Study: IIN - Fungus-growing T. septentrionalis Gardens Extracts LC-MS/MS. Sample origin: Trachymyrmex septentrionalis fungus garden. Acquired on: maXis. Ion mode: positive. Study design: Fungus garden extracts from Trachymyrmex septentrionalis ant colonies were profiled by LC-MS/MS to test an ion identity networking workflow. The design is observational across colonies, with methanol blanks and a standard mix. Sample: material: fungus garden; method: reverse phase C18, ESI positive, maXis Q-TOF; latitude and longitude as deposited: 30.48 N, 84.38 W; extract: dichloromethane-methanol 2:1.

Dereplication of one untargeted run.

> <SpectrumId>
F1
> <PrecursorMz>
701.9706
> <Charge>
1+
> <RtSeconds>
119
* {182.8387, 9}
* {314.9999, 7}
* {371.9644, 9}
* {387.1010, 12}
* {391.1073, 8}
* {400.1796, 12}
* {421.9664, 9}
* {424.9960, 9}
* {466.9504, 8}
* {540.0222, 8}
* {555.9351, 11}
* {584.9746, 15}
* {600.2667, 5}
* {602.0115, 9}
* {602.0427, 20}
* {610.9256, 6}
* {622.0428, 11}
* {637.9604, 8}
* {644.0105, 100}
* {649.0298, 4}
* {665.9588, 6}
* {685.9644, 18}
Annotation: Level 4: C20H23BrFNO18 | [M+K]+.
Fragment ions: 602.0115 C19H22BrFNO15+ (loss of CHKO3) | 622.0428 C20H22FKNO18+ (loss of HBr) | 637.9604 C19H19BrFKNO15+ (loss of CH2O2 + H2O) | 644.0105 C20H23BrNO18+ (loss of FK)

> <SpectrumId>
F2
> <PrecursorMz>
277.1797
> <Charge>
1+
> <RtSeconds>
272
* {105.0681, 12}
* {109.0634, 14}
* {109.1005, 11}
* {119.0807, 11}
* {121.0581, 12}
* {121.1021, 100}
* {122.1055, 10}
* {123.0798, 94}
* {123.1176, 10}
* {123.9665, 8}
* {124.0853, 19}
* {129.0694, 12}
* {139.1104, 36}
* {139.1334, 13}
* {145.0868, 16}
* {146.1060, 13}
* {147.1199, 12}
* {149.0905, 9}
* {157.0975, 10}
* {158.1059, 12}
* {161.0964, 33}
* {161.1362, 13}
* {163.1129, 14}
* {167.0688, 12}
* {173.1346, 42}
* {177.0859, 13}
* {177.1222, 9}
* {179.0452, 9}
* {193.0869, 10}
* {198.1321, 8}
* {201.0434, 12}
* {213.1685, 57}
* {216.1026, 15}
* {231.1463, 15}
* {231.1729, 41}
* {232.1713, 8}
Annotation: The ion is C17H25O3+.
Ranked candidates for C17H24O3 [M+H]+: 38% 13-Keto-8(14)-Podocarpen-18-oic acid, CC1(C(=O)O)CCCC2(C)C3CCC(=O)C=C3CCC12 | 62% other
Fragment ions: 109.0634 C7H9O+ | 109.1005 C8H13+ | 121.1021 C9H13+ | 123.0798 C8H11O+ | 123.1176 C9H15+ | 129.0694 C10H9+ | 139.1104 C9H15O+ | 145.0868 C7H13O3+ | 161.0964 C11H13O+ | 163.1129 C11H15O+ | 167.0688 C9H11O3+ | 193.0869 C11H13O3+ (loss of C6H12) | 231.1729 C16H23O+ (loss of CH2O2)

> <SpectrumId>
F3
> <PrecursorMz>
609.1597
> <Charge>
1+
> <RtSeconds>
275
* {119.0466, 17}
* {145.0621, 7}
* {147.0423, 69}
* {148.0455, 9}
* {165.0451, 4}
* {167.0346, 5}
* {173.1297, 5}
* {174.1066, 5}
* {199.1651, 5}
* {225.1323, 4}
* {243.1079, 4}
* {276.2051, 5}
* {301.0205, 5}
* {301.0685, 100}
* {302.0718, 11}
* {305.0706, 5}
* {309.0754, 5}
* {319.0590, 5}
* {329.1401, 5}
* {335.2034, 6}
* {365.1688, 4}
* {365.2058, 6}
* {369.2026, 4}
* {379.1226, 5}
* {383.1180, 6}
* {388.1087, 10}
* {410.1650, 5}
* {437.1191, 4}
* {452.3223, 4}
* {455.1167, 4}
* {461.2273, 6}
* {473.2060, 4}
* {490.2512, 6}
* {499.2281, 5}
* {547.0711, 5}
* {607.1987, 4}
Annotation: The ion is C31H29O13+.
Fragment ions: 167.0346 C8H7O4+ | 301.0205 C11H9O10+ | 301.0685 C16H13O6+ | 305.0706 C8H17O12+ | 309.0754 C18H13O5+ | 319.0590 C19H11O5+ | 329.1401 C19H21O5+ | 437.1191 C24H21O8+

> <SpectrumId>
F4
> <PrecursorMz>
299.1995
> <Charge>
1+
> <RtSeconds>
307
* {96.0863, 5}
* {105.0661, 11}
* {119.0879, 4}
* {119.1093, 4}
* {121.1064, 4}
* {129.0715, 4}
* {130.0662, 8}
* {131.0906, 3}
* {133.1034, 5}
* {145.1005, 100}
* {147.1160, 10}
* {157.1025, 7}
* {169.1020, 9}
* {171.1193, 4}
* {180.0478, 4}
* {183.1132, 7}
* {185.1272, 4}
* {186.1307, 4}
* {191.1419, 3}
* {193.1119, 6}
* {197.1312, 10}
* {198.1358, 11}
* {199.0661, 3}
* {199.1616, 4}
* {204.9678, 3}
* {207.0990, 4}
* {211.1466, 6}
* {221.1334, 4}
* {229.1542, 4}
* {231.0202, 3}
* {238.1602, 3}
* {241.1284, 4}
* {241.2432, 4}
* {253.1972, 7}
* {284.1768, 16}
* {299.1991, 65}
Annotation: The ion is C20H27O2+.
Ranked candidates: 30% CC(C)(O)c1ccc2c(c1)CCC1C(C)(C(=O)O)CCCC21C as [M+H-H2O]+ | 14% C=C(C)c1ccc2c(c1)CCC1C(C)(C(=O)O)CCCC21C as [M+H]+ | 5% CC(C)c1ccc2c(c1)C(O)CC1C(C)(C(=O)O)CCCC21C as [M+H-H2O]+ | 5% C=CCc1ccc2c(c1)CCC1C(C)(C(=O)O)CCCC21C as [M+H]+ | 46% other
Fragment ions: 145.1005 C11H13+ | 147.1160 C11H15+ | 169.1020 C13H13+ | 197.1312 C15H17+ | 211.1466 C16H19+ (loss of C4H8O2) | 221.1334 C17H17+ (loss of C3H10O2) | 299.1991 precursor

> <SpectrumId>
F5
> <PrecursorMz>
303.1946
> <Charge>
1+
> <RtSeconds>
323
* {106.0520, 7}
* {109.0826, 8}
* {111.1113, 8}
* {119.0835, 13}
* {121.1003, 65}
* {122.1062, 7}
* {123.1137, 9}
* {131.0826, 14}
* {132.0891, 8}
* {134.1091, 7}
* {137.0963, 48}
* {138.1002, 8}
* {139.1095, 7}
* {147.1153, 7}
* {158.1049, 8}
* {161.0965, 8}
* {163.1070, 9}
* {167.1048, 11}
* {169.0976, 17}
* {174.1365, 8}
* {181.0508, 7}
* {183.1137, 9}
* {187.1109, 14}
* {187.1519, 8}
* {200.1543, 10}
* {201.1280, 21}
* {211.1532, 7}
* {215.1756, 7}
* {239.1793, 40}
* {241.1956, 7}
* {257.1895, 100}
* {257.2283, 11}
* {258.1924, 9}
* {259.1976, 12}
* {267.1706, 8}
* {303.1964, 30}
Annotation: The ion is C19H27O3+.
Fragment ions: 121.1003 C9H13+ | 137.0963 C9H13O+ | 161.0965 C11H13O+ | 187.1109 C13H15O+ | 201.1280 C14H17O+ | 239.1793 C18H23+ (loss of CH2O2 + H2O) | 241.1956 C18H25+ (loss of CH2O3) | 257.1895 C18H25O+ (loss of CH2O2) | 303.1964 precursor

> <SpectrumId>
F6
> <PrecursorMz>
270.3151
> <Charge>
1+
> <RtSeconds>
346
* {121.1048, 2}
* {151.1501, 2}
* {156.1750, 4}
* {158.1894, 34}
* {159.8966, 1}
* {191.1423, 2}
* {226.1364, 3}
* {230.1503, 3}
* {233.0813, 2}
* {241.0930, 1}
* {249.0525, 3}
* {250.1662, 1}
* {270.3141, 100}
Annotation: The ion is C18H40N+. Likely class: Organonitrogen compounds.
Fragment ions: 156.1750 C10H22N+ | 158.1894 C10H24N+ | 270.3141 precursor

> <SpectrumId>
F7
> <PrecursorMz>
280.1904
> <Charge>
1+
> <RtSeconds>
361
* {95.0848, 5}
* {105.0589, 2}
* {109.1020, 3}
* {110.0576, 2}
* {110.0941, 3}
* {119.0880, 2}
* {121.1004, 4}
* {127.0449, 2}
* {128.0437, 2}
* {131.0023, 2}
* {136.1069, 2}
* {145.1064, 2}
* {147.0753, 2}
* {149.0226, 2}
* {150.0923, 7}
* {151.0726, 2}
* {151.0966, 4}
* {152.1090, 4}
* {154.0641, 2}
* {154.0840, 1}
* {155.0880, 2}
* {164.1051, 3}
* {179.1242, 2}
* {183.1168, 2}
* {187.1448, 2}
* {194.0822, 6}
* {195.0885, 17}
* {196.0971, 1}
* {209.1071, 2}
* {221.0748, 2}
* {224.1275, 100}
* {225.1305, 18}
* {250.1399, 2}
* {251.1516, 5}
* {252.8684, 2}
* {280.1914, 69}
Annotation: Likely formula C16H25NO3 ([M+H]+, ion C16H26NO3+).
Fragment ions: 95.0848 C7H11+ | 150.0923 C9H12NO+ | 194.0822 C10H12NO3+ (loss of C6H14) | 224.1275 C12H18NO3+ (loss of C4H8) | 280.1914 precursor

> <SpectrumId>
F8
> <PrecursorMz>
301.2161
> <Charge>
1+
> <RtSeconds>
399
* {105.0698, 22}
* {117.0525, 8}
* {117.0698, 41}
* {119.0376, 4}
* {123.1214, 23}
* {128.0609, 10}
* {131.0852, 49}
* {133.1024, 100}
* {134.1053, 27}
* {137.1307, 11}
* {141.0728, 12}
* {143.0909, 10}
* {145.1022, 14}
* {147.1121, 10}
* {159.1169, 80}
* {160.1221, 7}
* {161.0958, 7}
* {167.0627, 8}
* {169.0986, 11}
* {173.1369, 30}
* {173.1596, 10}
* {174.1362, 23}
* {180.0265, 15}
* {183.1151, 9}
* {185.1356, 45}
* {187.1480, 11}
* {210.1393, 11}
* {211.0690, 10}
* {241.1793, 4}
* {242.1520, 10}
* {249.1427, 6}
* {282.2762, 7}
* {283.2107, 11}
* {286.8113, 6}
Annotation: The ion is C20H29O2+.
Fragment ions: 105.0698 C8H9+ | 117.0698 C9H9+ | 131.0852 C10H11+ | 133.1024 C10H13+ | 145.1022 C11H13+ | 159.1169 C12H15+ | 161.0958 C11H13O+ | 187.1480 C14H19+

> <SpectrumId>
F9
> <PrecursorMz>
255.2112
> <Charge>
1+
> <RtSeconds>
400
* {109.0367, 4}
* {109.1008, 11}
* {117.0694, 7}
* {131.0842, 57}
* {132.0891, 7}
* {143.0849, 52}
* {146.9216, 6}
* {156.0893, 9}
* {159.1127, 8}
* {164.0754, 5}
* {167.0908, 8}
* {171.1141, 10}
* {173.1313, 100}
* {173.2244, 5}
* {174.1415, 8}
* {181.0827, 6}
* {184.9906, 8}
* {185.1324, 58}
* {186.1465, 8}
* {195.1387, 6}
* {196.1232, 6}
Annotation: The ion is C19H27+.
Ranked candidates: 16% 18-Norabieta-8,11,13-trien-4-ol, CC(C)c1ccc2c(c1)CCC1C(C)(O)CCCC21C as [M+H-H2O]+ | 6% CC1=CCCC2(C)c3ccc(C(C)C)cc3CCC12 as [M+H]+ (in silico) | 4% CC1=CCC2(C)c3ccc(C(C)C)cc3CCC2C1 as [M+H]+ | 74% other
Fragment ions: 109.1008 C8H13+ | 117.0694 C9H9+ | 131.0842 C10H11+ | 143.0849 C11H11+ | 173.1313 C13H17+ (loss of C6H10) | 185.1324 C14H17+ (loss of C5H10)

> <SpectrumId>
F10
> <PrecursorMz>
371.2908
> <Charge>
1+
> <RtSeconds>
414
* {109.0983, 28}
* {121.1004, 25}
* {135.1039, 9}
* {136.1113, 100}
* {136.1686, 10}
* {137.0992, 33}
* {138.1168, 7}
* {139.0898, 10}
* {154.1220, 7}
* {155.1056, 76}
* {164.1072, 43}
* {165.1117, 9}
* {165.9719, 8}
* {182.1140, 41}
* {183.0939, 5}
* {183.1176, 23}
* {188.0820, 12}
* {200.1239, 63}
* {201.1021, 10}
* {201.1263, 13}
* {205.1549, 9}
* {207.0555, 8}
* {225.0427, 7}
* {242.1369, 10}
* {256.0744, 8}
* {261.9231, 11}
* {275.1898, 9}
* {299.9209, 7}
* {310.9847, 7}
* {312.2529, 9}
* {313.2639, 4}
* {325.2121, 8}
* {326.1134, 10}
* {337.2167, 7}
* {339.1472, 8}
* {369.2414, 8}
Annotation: Likely formula C20H35NO4 ([M+NH4]+, ion C20H39N2O4+). Likely class: Fatty Acyls.
Fragment ions: 121.1004 C9H13+ | 136.1113 C9H14N+ | 154.1220 C9H16NO+ | 155.1056 C9H15O2+ | 164.1072 C10H14NO+ | 183.1176 C14H15+ | 205.1549 C9H21N2O3+ | 242.1369 C12H20NO4+ | 312.2529 C18H34NO3+ (loss of C2H5NO)

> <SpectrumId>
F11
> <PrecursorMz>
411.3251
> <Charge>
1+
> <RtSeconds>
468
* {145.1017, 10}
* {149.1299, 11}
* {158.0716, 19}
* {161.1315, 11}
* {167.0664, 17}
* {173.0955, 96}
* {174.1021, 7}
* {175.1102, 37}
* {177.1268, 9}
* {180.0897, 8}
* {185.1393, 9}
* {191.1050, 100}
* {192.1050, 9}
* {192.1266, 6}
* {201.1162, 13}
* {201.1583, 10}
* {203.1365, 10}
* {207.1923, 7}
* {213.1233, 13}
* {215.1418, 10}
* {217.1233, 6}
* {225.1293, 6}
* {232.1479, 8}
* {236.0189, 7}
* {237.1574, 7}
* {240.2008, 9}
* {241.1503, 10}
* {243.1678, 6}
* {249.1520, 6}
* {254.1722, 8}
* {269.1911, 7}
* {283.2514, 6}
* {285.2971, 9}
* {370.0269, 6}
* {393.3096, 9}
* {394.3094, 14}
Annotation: The ion is C28H43O2+. Likely class: Steroids and steroid derivatives.
Ranked candidates: 30% Ergosterol peroxide, CC(C)C(C)C=CC(C)C1CCC2C1(C)CCC1C23C=CC2(CC(O)CCC12C)OO3 as [M+H-H2O]+ | 6% cyathisterone, CC(C)C(C)C=CC(C)C1CCC2C3=CC(=O)C4CC(=O)CCC4(C)C3CCC21C as [M+H]+ | 6% (6alpha,22E)-6-Hydroxy-4,7,22-ergostatrien-3-one, CC(C)C(C)C=CC(C)C1CCC2C3=CC(O)C4=CC(=O)CCC4(C)C3CCC21C as [M+H]+ | 58% other
Fragment ions: 145.1017 C11H13+ | 161.1315 C12H17+ | 173.0955 C12H13O+ | 175.1102 C12H15O+ | 177.1268 C12H17O+ | 191.1050 C12H15O2+ | 215.1418 C15H19O+ | 217.1233 C14H17O2+ | 269.1911 C19H25O+

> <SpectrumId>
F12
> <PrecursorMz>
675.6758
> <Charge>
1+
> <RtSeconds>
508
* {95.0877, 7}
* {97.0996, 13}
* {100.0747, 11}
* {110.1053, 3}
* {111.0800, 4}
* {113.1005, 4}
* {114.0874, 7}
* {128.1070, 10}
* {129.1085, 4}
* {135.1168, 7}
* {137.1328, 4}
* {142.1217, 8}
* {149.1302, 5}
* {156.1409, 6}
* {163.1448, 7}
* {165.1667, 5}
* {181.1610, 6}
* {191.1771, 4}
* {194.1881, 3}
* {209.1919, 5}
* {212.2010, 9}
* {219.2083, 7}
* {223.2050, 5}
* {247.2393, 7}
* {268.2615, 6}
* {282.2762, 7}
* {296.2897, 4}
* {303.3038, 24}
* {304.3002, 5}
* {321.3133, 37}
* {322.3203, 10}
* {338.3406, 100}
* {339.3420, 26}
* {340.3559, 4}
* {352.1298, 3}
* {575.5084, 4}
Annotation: The ion is C44H87N2O2+.
Fragment ions: 100.0747 C5H10NO+ | 111.0800 C7H11O+ | 128.1070 C7H14NO+ | 135.1168 C10H15+ | 137.1328 C10H17+ | 142.1217 C8H16NO+ | 163.1448 C7H19N2O2+ | 212.2010 C13H26NO+ | 219.2083 C11H27N2O2+ | 223.2050 C15H27O+ | 247.2393 C13H31N2O2+ | 268.2615 C17H34NO+ | 303.3038 C22H39+ | 304.3002 C21H38N+ | 321.3133 C22H41O+ | 338.3406 C22H44NO+ | 340.3559 C22H46NO+

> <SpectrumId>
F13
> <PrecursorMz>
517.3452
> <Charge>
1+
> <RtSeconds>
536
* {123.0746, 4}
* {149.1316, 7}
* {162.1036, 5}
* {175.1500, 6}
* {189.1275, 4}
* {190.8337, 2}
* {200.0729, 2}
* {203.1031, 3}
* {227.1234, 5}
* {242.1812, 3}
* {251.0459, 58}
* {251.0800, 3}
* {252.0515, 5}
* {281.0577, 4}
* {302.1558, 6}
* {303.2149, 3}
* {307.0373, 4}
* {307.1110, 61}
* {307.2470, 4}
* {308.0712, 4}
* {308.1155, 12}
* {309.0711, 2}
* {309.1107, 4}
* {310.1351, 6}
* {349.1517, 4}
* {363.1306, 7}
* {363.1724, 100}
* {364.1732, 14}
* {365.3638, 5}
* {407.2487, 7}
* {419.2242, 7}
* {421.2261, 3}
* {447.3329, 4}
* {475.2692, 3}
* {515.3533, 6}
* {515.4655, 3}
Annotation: Likely formula C31H49O4P ([M+H]+, ion C31H50O4P+). Likely class: Organic phosphoric acids and derivatives.
Ranked candidates for C31H49O4P [M+H]+: 14% CC(C)OP(=O)(Oc1ccc(C(C)(C)C)cc1C(C)(C)C)Oc1ccc(C(C)(C)C)cc1C(C)(C)C (in silico) | 6% CCCOP(=O)(Oc1ccc(C(C)(C)C)cc1C(C)(C)C)Oc1ccc(C(C)(C)C)cc1C(C)(C)C (in silico) | 80% other
Fragment ions: 149.1316 C11H17+ | 189.1275 C13H17O+ | 251.0459 C12H12O4P+ | 307.1110 C16H20O4P+ | 363.1724 C20H28O4P+

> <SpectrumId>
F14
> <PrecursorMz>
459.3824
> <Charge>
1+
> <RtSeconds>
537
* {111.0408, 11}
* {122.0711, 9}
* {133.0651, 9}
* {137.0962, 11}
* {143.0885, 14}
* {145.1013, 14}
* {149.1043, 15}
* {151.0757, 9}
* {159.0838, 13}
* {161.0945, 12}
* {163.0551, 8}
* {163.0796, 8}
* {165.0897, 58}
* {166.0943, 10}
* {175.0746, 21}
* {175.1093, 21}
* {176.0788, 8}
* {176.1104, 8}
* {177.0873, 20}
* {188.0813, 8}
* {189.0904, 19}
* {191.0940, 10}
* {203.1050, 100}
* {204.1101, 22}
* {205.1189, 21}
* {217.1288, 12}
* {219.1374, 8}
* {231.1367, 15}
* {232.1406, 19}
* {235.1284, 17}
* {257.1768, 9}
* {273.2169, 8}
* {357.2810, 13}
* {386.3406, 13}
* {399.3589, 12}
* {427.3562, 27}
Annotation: The ion is C30H51O3+.
Fragment ions: 133.0651 C9H9O+ | 137.0962 C9H13O+ | 145.1013 C11H13+ | 151.0757 C9H11O2+ | 165.0897 C10H13O2+ | 175.0746 C11H11O2+ | 189.0904 C12H13O2+ | 203.1050 C13H15O2+ | 219.1374 C14H19O2+ | 231.1367 C15H19O2+ | 357.2810 C24H37O2+ | 399.3589 C28H47O+ (loss of C2H4O2) | 427.3562 C29H47O2+ (loss of CH4O)

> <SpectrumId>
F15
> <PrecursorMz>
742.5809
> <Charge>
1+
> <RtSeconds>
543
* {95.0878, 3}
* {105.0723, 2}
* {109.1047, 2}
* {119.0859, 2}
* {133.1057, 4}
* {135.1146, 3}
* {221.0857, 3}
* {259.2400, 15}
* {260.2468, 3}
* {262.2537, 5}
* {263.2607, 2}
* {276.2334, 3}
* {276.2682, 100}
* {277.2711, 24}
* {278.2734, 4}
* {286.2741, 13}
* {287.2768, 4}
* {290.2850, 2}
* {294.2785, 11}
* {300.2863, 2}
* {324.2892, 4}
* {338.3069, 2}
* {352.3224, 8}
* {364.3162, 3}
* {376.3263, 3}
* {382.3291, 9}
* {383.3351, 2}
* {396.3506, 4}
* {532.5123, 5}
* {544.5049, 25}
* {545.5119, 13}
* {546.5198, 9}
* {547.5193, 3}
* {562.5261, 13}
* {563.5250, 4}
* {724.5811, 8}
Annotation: Lipid HexCer 36:2;O3 (C42H79NO9, [M+H]+); chains and positions are not fixed.
Fragment ions: 259.2400 C19H31+ | 262.2537 C18H32N+ | 276.2682 C19H34N+ | 286.2741 C17H36NO2+ | 294.2785 C19H36NO+ | 352.3224 C22H42NO2+ | 382.3291 C23H44NO3+ | 532.5123 C35H66NO2+ | 546.5198 C36H68NO2+
